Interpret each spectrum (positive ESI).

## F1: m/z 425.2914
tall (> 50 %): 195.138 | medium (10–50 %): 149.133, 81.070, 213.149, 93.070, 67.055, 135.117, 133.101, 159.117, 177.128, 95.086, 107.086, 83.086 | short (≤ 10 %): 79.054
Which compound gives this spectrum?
Ion formula C24H41O6+; adduct and structure open. Retention time: 491 s.
Peak formulas, by exact mass: 213.149: C12H21O3+; 195.138: C12H19O2+; 177.128: C12H17O+; 159.117: C12H15+; 149.133: C11H17+; 135.117: C10H15+; 133.101: C10H13+; 107.086: C8H11+; 95.086: C7H11+; 93.070: C7H9+; 83.086: C6H11+; 81.070: C6H9+; 79.054: C6H7+; 67.055: C5H7+

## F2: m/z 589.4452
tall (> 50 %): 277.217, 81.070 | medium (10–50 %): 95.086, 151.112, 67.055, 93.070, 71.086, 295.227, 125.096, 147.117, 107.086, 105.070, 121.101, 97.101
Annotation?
Ion formula C36H61O6+; adduct and structure open. Retention time: 491 s.
Peak formulas, by exact mass: 295.227: C18H31O3+; 277.217: C18H29O2+; 151.112: C10H15O+; 147.117: C11H15+; 125.096: C8H13O+; 121.101: C9H13+; 107.086: C8H11+; 105.070: C8H9+; 97.101: C7H13+; 95.086: C7H11+; 93.070: C7H9+; 81.070: C6H9+; 71.086: C5H11+; 67.055: C5H7+

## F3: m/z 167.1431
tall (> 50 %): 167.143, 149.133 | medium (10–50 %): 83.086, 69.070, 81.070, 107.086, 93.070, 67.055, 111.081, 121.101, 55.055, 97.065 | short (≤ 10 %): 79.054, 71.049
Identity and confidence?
Ion formula C11H19O+; adduct and structure open. Retention time: 491 s.
Peak formulas, by exact mass: 167.143: C11H19O+ (precursor); 149.133: C11H17+; 121.101: C9H13+; 111.081: C7H11O+; 107.086: C8H11+; 97.065: C6H9O+; 93.070: C7H9+; 83.086: C6H11+; 81.070: C6H9+; 79.054: C6H7+; 71.049: C4H7O+; 69.070: C5H9+; 67.055: C5H7+; 55.055: C4H7+

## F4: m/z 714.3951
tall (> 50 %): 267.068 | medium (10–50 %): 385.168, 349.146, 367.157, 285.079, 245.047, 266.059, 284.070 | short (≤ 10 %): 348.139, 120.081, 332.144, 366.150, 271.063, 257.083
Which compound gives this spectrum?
No confident match or formula. Retention time: 492 s.

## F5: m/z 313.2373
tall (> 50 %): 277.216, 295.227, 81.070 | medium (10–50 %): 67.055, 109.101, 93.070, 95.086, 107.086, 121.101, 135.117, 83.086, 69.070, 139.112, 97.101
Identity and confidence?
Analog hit: FA 18:2;O3 | [M+H-H2O]+ | delta +2.0157 | +H2. That gives C18H33O4+. Probably two more hydrogens (a reduced form); the site is not known. The formula is firmer than the structure. Retention time: 493 s.
Peak formulas, by exact mass: 295.227: C18H31O3+; 277.216: C18H29O2+; 139.112: C9H15O+; 135.117: C10H15+; 121.101: C9H13+; 109.101: C8H13+; 107.086: C8H11+; 97.101: C7H13+; 95.086: C7H11+; 93.070: C7H9+; 83.086: C6H11+; 81.070: C6H9+; 69.070: C5H9+; 67.055: C5H7+

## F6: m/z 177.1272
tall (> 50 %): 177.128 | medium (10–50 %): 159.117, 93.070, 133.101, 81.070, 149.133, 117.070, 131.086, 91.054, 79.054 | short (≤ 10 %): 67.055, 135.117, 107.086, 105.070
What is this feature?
Ion formula C12H17O+; adduct and structure open. Retention time: 493 s.
Peak formulas, by exact mass: 177.128: C12H17O+ (precursor); 159.117: C12H15+; 149.133: C11H17+; 135.117: C10H15+; 133.101: C10H13+; 131.086: C10H11+; 117.070: C9H9+; 107.086: C8H11+; 105.070: C8H9+; 93.070: C7H9+; 91.054: C7H7+; 81.070: C6H9+; 79.054: C6H7+; 67.055: C5H7+

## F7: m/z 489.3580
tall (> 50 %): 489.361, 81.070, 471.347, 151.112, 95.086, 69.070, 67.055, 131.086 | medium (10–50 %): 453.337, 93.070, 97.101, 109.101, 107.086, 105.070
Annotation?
Unknown. Retention time: 494 s.

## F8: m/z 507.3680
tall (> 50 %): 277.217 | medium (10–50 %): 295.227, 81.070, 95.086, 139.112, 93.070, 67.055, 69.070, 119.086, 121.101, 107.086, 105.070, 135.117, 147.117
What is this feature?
Ion formula C30H51O6+; adduct and structure open. Retention time: 494 s.
Peak formulas, by exact mass: 295.227: C18H31O3+; 277.217: C18H29O2+; 147.117: C11H15+; 139.112: C9H15O+; 135.117: C10H15+; 121.101: C9H13+; 119.086: C9H11+; 107.086: C8H11+; 105.070: C8H9+; 95.086: C7H11+; 93.070: C7H9+; 81.070: C6H9+; 69.070: C5H9+; 67.055: C5H7+

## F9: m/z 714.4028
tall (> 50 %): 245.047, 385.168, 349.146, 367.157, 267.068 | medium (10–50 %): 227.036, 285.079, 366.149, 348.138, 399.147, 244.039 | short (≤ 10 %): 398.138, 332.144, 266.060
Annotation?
Unassigned. Retention time: 495 s.

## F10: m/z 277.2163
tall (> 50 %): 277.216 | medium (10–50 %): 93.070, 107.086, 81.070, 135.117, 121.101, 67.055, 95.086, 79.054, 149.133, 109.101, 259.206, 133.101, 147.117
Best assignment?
Ion formula C18H29O2+; adduct and structure open. May be an in-source fragment. Retention time: 496 s.
Peak formulas, by exact mass: 277.216: C18H29O2+ (precursor); 259.206: C18H27O+; 149.133: C11H17+; 147.117: C11H15+; 135.117: C10H15+; 133.101: C10H13+; 121.101: C9H13+; 109.101: C8H13+; 107.086: C8H11+; 95.086: C7H11+; 93.070: C7H9+; 81.070: C6H9+; 79.054: C6H7+; 67.055: C5H7+

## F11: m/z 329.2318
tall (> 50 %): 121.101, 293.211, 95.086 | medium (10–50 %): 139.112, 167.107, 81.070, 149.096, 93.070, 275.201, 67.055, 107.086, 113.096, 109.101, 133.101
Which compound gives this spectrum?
Ion formula C18H33O5+; adduct and structure open. Retention time: 499 s.
Peak formulas, by exact mass: 293.211: C18H29O3+; 275.201: C18H27O2+; 167.107: C10H15O2+; 149.096: C10H13O+; 139.112: C9H15O+; 133.101: C10H13+; 121.101: C9H13+; 113.096: C7H13O+; 109.101: C8H13+; 107.086: C8H11+; 95.086: C7H11+; 93.070: C7H9+; 81.070: C6H9+; 67.055: C5H7+

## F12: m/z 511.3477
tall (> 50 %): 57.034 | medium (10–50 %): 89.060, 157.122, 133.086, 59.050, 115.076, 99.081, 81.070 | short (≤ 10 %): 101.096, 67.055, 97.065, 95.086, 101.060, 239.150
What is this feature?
Ion formula C25H51O10+; adduct and structure open. Another ion of the same compound would help confirm this. Retention time: 499 s.
Peak formulas, by exact mass: 157.122: C9H17O2+; 133.086: C6H13O3+; 115.076: C6H11O2+; 101.096: C6H13O+; 99.081: C6H11O+; 89.060: C4H9O2+; 81.070: C6H9+; 67.055: C5H7+; 59.050: C3H7O+; 57.034: C3H5O+

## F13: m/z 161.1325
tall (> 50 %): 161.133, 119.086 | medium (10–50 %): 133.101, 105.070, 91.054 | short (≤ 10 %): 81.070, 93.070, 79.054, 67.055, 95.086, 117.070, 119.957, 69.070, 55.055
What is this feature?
Ion formula C12H17+; adduct and structure open. Retention time: 500 s.
Peak formulas, by exact mass: 161.133: C12H17+ (precursor); 133.101: C10H13+; 119.086: C9H11+; 117.070: C9H9+; 105.070: C8H9+; 95.086: C7H11+; 93.070: C7H9+; 91.054: C7H7+; 81.070: C6H9+; 79.054: C6H7+; 69.070: C5H9+; 67.055: C5H7+; 55.055: C4H7+

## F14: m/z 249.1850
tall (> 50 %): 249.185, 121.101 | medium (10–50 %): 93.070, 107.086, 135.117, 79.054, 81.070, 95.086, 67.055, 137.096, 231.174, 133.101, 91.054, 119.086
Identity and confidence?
Ion formula C16H25O2+; adduct and structure open. Retention time: 500 s.
Peak formulas, by exact mass: 249.185: C16H25O2+ (precursor); 231.174: C16H23O+; 137.096: C9H13O+; 135.117: C10H15+; 133.101: C10H13+; 121.101: C9H13+; 119.086: C9H11+; 107.086: C8H11+; 95.086: C7H11+; 93.070: C7H9+; 91.054: C7H7+; 81.070: C6H9+; 79.054: C6H7+; 67.055: C5H7+

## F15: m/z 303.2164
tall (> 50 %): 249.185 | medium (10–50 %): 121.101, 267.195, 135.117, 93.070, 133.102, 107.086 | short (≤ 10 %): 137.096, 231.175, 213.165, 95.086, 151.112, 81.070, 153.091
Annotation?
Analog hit: 13,14-dihydro Prostaglandin E1 | CCCCCC(O)CCC1C(O)CC(=O)C1CCCCCCC(=O)O | [M+H]+ | delta -54.0470 | -C4H6. Formula C16H30O5, [M+H]+. Treat the relationship as a lead only. Retention time: 501 s.
Peak formulas, by exact mass: 267.195: C16H27O3+; 249.185: C16H25O2+; 231.175: C16H23O+; 213.165: C16H21+; 153.091: C9H13O2+; 151.112: C10H15O+; 135.117: C10H15+; 133.102: C10H13+; 121.101: C9H13+; 107.086: C8H11+; 95.086: C7H11+; 93.070: C7H9+; 81.070: C6H9+

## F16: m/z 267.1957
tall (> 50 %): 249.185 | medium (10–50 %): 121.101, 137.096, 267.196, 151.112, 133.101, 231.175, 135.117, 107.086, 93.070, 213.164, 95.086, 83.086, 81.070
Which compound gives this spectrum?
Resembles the [M+H-2H2O]+ spectrum of FA 18:2;O3 (m/z 293.2111); the precursor differs by -C2H2. Ion formula C16H27O3+. Treat the relationship as a lead only. Retention time: 501 s.
Peak formulas, by exact mass: 267.196: C16H27O3+ (precursor); 249.185: C16H25O2+; 231.175: C16H23O+; 213.164: C16H21+; 151.112: C10H15O+; 137.096: C9H13O+; 135.117: C10H15+; 133.101: C10H13+; 121.101: C9H13+; 107.086: C8H11+; 95.086: C7H11+; 93.070: C7H9+; 83.086: C6H11+; 81.070: C6H9+

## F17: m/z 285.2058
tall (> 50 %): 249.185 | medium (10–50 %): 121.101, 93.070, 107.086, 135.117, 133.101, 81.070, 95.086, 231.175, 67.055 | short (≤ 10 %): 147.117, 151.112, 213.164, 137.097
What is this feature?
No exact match. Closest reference: FA 18:2;O3 ([M+H-H2O]+ 311.2217), shifted by -26.0157 (-C2H2). Ion formula C16H29O4+. The formula is firmer than the structure. Retention time: 501 s.
Peak formulas, by exact mass: 249.185: C16H25O2+; 231.175: C16H23O+; 213.164: C16H21+; 151.112: C10H15O+; 147.117: C11H15+; 137.097: C9H13O+; 135.117: C10H15+; 133.101: C10H13+; 121.101: C9H13+; 107.086: C8H11+; 95.086: C7H11+; 93.070: C7H9+; 81.070: C6H9+; 67.055: C5H7+

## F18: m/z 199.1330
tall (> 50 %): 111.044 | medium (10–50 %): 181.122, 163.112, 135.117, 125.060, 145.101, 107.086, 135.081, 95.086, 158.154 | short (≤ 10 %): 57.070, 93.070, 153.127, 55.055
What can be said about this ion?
Ion formula C11H19O3+; adduct and structure open. Retention time: 502 s.
Peak formulas, by exact mass: 181.122: C11H17O2+; 163.112: C11H15O+; 153.127: C10H17O+; 145.101: C11H13+; 135.117: C10H15+; 135.081: C9H11O+; 125.060: C7H9O2+; 111.044: C6H7O2+; 107.086: C8H11+; 95.086: C7H11+; 93.070: C7H9+; 57.070: C4H9+; 55.055: C4H7+

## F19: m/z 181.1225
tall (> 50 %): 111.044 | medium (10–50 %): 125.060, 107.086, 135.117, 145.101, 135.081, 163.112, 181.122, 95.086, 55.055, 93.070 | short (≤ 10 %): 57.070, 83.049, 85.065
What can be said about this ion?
Ion formula C11H17O2+; adduct and structure open. May be an in-source fragment. Retention time: 502 s.
Peak formulas, by exact mass: 181.122: C11H17O2+ (precursor); 163.112: C11H15O+; 145.101: C11H13+; 135.117: C10H15+; 135.081: C9H11O+; 125.060: C7H9O2+; 111.044: C6H7O2+; 107.086: C8H11+; 95.086: C7H11+; 93.070: C7H9+; 85.065: C5H9O+; 83.049: C5H7O+; 57.070: C4H9+; 55.055: C4H7+

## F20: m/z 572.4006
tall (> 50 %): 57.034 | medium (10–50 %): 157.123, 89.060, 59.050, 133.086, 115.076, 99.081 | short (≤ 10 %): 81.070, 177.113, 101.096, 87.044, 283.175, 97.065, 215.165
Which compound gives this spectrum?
C27H58NO11+; most likely C27H54O11 as [M+NH4]+. No structure assigned. Class: Organooxygen compounds. Retention time: 504 s.
Peak formulas, by exact mass: 283.175: C12H27O7+; 177.113: C8H17O4+; 157.123: C9H17O2+; 133.086: C6H13O3+; 115.076: C6H11O2+; 101.096: C6H13O+; 99.081: C6H11O+; 89.060: C4H9O2+; 87.044: C4H7O2+; 81.070: C6H9+; 59.050: C3H7O+; 57.034: C3H5O+
Candidates for C27H54O11 [M+NH4]+, with the chance of each: 18% C=CCOCC(C)OCC(C)OCC(C)OCC(C)OCCOCCOCCOCCOCCOCCO (in silico); 82% not listed

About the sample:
Acquired on: Q Exactive
Extract: methanol-water 1:1
Method: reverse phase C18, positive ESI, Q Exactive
Material: Burger
Title: Burger ingredients common human diet
